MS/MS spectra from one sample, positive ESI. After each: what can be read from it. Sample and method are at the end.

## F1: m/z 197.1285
98.060   4 C5H8NO+ loss of C5H9NO
110.084   5
122.084   5
123.092   32 C7H11N2+ loss of C3H6O2
125.071   3
135.092   13 C8H11N2+ loss of C2H6O2
136.099   3
137.071   22 C7H9N2O+ loss of C3H8O
138.079   5
146.084   4
149.107   4 C9H13N2+ loss of CH4O2
151.087   10 C8H11N2O+ loss of C2H6O
151.123   5 C9H15N2+ loss of CH2O2
159.092   4
161.108   41 C10H13N2+ loss of 2 H2O
162.111   3
164.094   4
167.082   30 C8H11N2O2+ loss of C2H6
174.985   4
179.084   6
179.118   100 C10H15N2O+ loss of H2O
197.129   89 C10H17N2O2+ (precursor)
Annotation: The ion is C10H17N2O2+. Confidence 1.00. Retention time: 1.3 min.

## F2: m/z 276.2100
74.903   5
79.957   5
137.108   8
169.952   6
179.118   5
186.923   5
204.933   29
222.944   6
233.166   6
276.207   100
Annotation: Unassigned. Retention time: 1.5 min.

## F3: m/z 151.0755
55.018   8 C3H3O+ loss of C6H8O
67.055   11 C5H7+ loss of C4H4O2
79.054   12 C6H7+ loss of C3H4O2
81.070   9 C6H9+ loss of C3H2O2
93.070   7 C7H9+ loss of C2H2O2
95.049   10 C6H7O+ loss of C3H4O
95.086   31 C7H11+ loss of C2O2
105.070   39 C8H9+ loss of CH2O2
106.065   22
107.086   30 C8H11+ loss of CO2
109.065   20 C7H9O+ loss of C2H2O
109.076   6
110.060   7
122.084   25
123.044   22 C7H7O2+ loss of C2H4
123.081   49 C8H11O+ loss of CO
123.090   40
128.019   9
133.065   7 C9H9O+ loss of H2O
134.060   10
146.997   7
151.075   100 C9H11O2+ (precursor)
Annotation: The ion is C9H11O2+. Confidence 1.00. Retention time: 1.5 min.

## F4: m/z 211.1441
84.960   17
111.044   4 C6H7O2+
123.044   4 C7H7O2+ loss of C4H12N2
123.092   13 C7H11N2+ loss of C4H8O2
124.039   7 C6H6NO2+ loss of C5H13N
124.100   6
139.123   99 C8H15N2+ loss of C3H4O2
147.092   7 C9H11N2+ loss of C2H8O2
151.039   19
151.075   13 C9H11O2+ loss of C2H8N2
151.086   66 C8H11N2O+ loss of C3H8O
162.067   4
165.055   4
165.103   16 C9H13N2O+ loss of C2H6O
165.138   5 C10H17N2+ loss of CH2O2
169.049   5
175.087   14
193.086   21
193.098   17
193.134   23 C11H17N2O+ loss of H2O
200.918   5
211.144   100 C11H19N2O2+ (precursor)
Annotation: The ion is C11H19N2O2+. Confidence 0.97. Retention time: 1.7 min.

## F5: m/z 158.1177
55.935   5
57.034   7 C3H5O+
70.065   29 C4H8N+ loss of C4H8O2
71.049   30 C4H7O+ loss of C4H9NO
72.081   10 C4H10N+ loss of C4H6O2
84.081   13 C5H10N+ loss of C3H6O2
86.060   55 C4H8NO+ loss of C4H8O
87.068   54
88.076   18 C4H10NO+ loss of C4H6O
96.081   8 C6H10N+ loss of C2H6O2
97.008   8
98.060   7 C5H8NO+ loss of C3H8O
98.096   98 C6H12N+ loss of C2H4O2
99.100   5
106.992   9
112.076   21 C6H10NO+ loss of C2H6O
112.112   9 C7H14N+ loss of CH2O2
122.097   12 C8H12N+ loss of 2 H2O
125.003   19
128.951   6
140.107   58 C8H14NO+ loss of H2O
158.118   100 C8H16NO2+ (precursor)
Annotation: Ion C8H16NO2+, likely [M+H]+ of C8H15NO2; structure open. Confidence 0.76. Retention time: 1.3 min.

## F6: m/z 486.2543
53.064   3
53.966   4
61.913   4
70.065   67 C4H8N+
84.044   18 C4H6NO+
98.060   4 C5H8NO+
102.055   9 C4H8NO2+
112.001   4
129.066   28 C5H9N2O2+
177.886   5
229.155   100 C11H21N2O3+
239.240   5
240.099   18 C10H14N3O4+
258.110   5
302.892   5
457.836   5
Annotation: Ion C21H36N5O8+, likely [M+H]+ of C21H35N5O8; structure open. Confidence 0.98. Retention time: 1.5 min.
Chance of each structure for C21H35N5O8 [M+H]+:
- CC(C)CC(NC(=O)C1CCCN1C(=O)C(CCC(N)=O)NC(=O)C(N)CCC(=O)O)C(=O)O (in silico): 0.06
- CCC(C)C(NC(=O)C1CCCN1C(=O)C(CCC(N)=O)NC(=O)C(N)CCC(=O)O)C(=O)O (in silico): 0.05
- none of these: 0.89

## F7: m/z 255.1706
84.045   51 C4H6NO+
87.954   5
129.066   8 C5H9N2O2+
149.107   7 C9H13N2+
177.139   7 C11H17N2+ loss of C2H6O3
191.154   7 C12H19N2+ loss of CH2O2 + H2O
204.933   9
207.149   6 C12H19N2O+ loss of CH4O2
212.127   6 C11H18NO3+ loss of C2H5N
219.148   22 C13H19N2O+ loss of 2 H2O
220.080   7
237.160   44 C13H21N2O2+ loss of H2O
255.170   100 C13H23N2O3+ (precursor)
Annotation: Tentative composition C13H23N2O3+. Confidence 0.64. Retention time: 1.7 min.

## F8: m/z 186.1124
55.055   2
67.910   2
70.066   9 C4H8N+
71.049   5 C4H7O+
84.960   3
85.029   4
88.022   9
88.076   33 C4H10NO+ loss of C5H6O2
91.054   3
98.060   46 C5H8NO+ loss of C4H8O2
99.044   47 C5H7O2+ loss of C4H9NO
108.081   15 C7H10N+ loss of C2H6O3
122.096   17 C8H12N+ loss of CH2O2 + H2O
126.055   4 C6H8NO2+ loss of C3H8O
127.039   5 C6H7O3+ loss of C3H9N
140.107   44 C8H14NO+ loss of CH2O2
150.091   16 C9H12NO+ loss of 2 H2O
155.034   9
168.102   100 C9H14NO2+ loss of H2O
186.112   46 C9H16NO3+ (precursor)
Annotation: Ion C9H16NO3+, likely [M+H]+ of C9H15NO3; structure open. Confidence 0.79. Retention time: 1.6 min.

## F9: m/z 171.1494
55.055   4 C4H7+
72.045   50 C3H6NO+ loss of C6H13N
72.081   4 C4H10N+ loss of C5H9NO
83.086   15 C6H11+ loss of C3H8N2O
84.081   5 C5H10N+ loss of C4H9NO
85.065   22 C5H9O+ loss of C4H10N2
89.071   74 C3H9N2O+ loss of C6H10
89.940   5
107.951   3
108.081   5 C7H10N+ loss of C2H9NO
111.044   10
112.112   4 C7H14N+ loss of C2H5NO
116.966   5
125.961   6
126.091   35 C7H12NO+ loss of C2H7N
130.966   10
142.982   5
144.081   6
148.977   38
154.086   23
154.123   4 C9H16NO+ loss of NH3
171.149   100 C9H19N2O+ (precursor)
Annotation: Ion C9H19N2O+, likely [M+H]+ of C9H18N2O; structure open. Confidence 0.91. Retention time: 1.4 min.
Chance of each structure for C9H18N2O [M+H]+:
- 3-Cyclohexyl-1,1-dimethylurea, CN(C)C(=O)NC1CCCCC1: 0.31
- none of these: 0.69

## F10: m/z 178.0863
56.965   7
58.066   9 C3H8N+
79.054   6 C6H7+ loss of C4H5NO2
88.022   7
91.054   26 C7H7+ loss of C3H5NO2
105.070   20 C8H9+ loss of C2H3NO2
119.049   53 C8H7O+ loss of C2H5NO
131.085   9
132.081   7 C9H10N+ loss of CH2O2
133.076   11
133.102   8
135.044   6 C8H7O2+ loss of C2H5N
137.060   19 C8H9O2+ loss of C2H3N
150.055   9 C8H8NO2+ loss of C2H4
150.092   18 C9H12NO+ loss of CO
151.076   8 C9H11O2+ loss of HCN
155.976   7
160.076   9 C10H10NO+ loss of H2O
161.060   24 C10H9O2+ loss of NH3
161.072   7
172.953   23
178.085   100 C10H12NO2+ (precursor)
Annotation: The ion is C10H12NO2+. Confidence 0.99. Retention time: 1.3 min.

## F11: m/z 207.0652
84.960   10
95.049   6 C6H7O+
105.070   6 C8H9+
119.086   6 C9H11+ loss of C2O4
121.065   34 C8H9O+ loss of C3H2O3
123.044   12 C7H7O2+ loss of C4H4O2
137.060   10 C8H9O2+ loss of C3H2O2
147.044   10 C9H7O2+ loss of C2H4O2
147.080   9
149.060   6 C9H9O2+ loss of C2H2O2
151.040   6 C8H7O3+ loss of C3H4O
151.075   6 C9H11O2+ loss of C2O2
161.060   10 C10H9O2+ loss of CH2O2
161.108   8
174.985   5
179.070   40 C10H11O3+ loss of CO
184.969   9
189.055   23 C11H9O3+ loss of H2O
189.104   9
189.139   10
207.064   100 C11H11O4+ (precursor)
Annotation: The ion is C11H11O4+. Confidence 0.99. Retention time: 1.4 min.

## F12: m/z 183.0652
71.050   11 C4H7O+
95.085   14 C7H11+ loss of C2O4
99.044   85 C5H7O2+ loss of C4H4O2
111.044   13 C6H7O2+ loss of C3H4O2
113.964   6
122.097   6
123.080   27
125.024   26 C6H5O3+ loss of C3H6O
125.060   11 C7H9O2+ loss of C2H2O2
127.075   15 C7H11O2+ loss of C2O2
137.060   14 C8H9O2+ loss of CH2O2
137.097   19
138.092   13
139.039   24 C7H7O3+ loss of C2H4O
155.107   17
155.975   15
165.055   45 C9H9O3+ loss of H2O
165.091   17
165.103   9
166.087   14
177.957   10
183.065   100 C9H11O4+ (precursor)
Annotation: The ion is C9H11O4+. Confidence 1.00. Retention time: 1.5 min.

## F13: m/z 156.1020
70.065   12 C4H8N+ loss of C4H6O2
71.049   9 C4H7O+ loss of C4H7NO
72.081   2
72.937   4
86.060   3
86.096   2
95.049   2
96.081   7 C6H10N+ loss of C2H4O2
97.028   2
111.044   3
112.076   100 C6H10NO+ loss of C2H4O
113.964   4
114.091   6 C6H12NO+ loss of C2H2O
115.964   2
133.008   2
138.091   7 C8H12NO+ loss of H2O
156.102   18 C8H14NO2+ (precursor)
Annotation: The ion is C8H14NO2+. Confidence 1.00. Retention time: 1.8 min.

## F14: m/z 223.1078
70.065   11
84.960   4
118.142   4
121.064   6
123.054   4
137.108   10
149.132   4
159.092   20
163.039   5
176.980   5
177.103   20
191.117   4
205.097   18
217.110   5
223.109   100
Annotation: No annotation. Retention time: 1.6 min.

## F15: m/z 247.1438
60.081   52 C3H10N+
139.122   4
144.081   6 C10H10N+
146.060   42 C9H8NO+
188.071   100 C11H10NO2+ loss of C3H9N
196.204   4
226.893   4
247.143   37 C14H19N2O2+ (precursor)
Annotation: The ion is C14H19N2O2+. Confidence 1.00. Retention time: 1.3 min.

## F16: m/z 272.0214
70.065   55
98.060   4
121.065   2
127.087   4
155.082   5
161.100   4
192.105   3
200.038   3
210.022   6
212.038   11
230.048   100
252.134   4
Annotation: Not annotated. Retention time: 1.2 min.

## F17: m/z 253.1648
59.050   14 C3H7O+
89.060   100 C4H9O2+
103.075   3 C5H11O2+
107.070   8 C4H11O3+
133.086   37 C6H13O3+
138.091   2
151.097   3 C6H15O4+
177.112   2 C8H17O4+ loss of C3H8O2
195.123   19 C8H19O5+ loss of C3H6O
207.067   2
217.133   7
235.057   2
235.144   3
Annotation: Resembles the [M+H]+ spectrum of Tetraethyleneglycol monobutyl ether (CCCCOCCOCCOCCOCCO, m/z 251.1853); the precursor differs by +O -CH2. 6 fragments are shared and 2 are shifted. Likely C11H24O6, observed as [M+H]+. Treat the relationship as a lead only. Retention time: 1.9 min.

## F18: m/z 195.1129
58.066   1
94.065   1
98.060   1
108.081   1
110.071   1
123.092   1
135.044   2 C8H7O2+ loss of C2H8N2
135.092   21 C8H11N2+ loss of C2H4O2
136.076   1
136.096   1
138.066   19
139.087   1
147.092   29 C9H11N2+ loss of CH4O2
148.096   1
149.107   29 C9H13N2+ loss of CH2O2
150.111   1
153.102   5 C8H13N2O+ loss of C2H2O
159.092   5 C10H11N2+ loss of 2 H2O
165.102   3 C9H13N2O+ loss of CH2O
177.102   25 C10H13N2O+ loss of H2O
178.106   1
195.113   100 C10H15N2O2+ (precursor)
Annotation: Ion C10H15N2O2+, likely [M+H]+ of C10H14N2O2; structure open. Confidence 0.75. Retention time: 2.1 min.

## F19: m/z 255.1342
70.065   8 C4H8N+
98.060   14 C5H8NO+
101.060   7 C5H9O2+
115.075   8 C6H11O2+
161.108   10 C10H13N2+ loss of C2H6O4
163.123   15 C10H15N2+ loss of C2H4O4
165.110   9
167.071   10 C9H11O3+ loss of C3H8N2O
168.102   7 C9H14NO2+ loss of C3H5NO2
191.118   100 C11H15N2O+ loss of CH2O2 + H2O
193.134   10 C11H17N2O+ loss of CH2O3
209.129   29 C11H17N2O2+ loss of CH2O2
211.144   8 C11H19N2O2+ loss of CO2
232.928   8
237.124   16 C12H17N2O3+ loss of H2O
237.161   10
255.134   88 C12H19N2O4+ (precursor)
Annotation: Ion C12H19N2O4+, likely [M+H]+ of C12H18N2O4; structure open. Confidence 0.79. Retention time: 2.1 min.

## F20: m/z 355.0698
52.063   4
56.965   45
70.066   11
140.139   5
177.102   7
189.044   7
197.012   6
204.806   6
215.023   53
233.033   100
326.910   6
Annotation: Not annotated. Retention time: 1.9 min.

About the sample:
Organism: Homo sapiens
Mass spectrometer: Q Exactive
Preparation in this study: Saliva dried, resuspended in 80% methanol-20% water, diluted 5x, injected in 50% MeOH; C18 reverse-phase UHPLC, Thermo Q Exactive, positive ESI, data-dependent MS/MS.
Material: saliva
Extract: 80% methanol
Time: 19:00 h
Study: SEED - Saliva Dataset
Keywords: saliva, human, SEED
Accession: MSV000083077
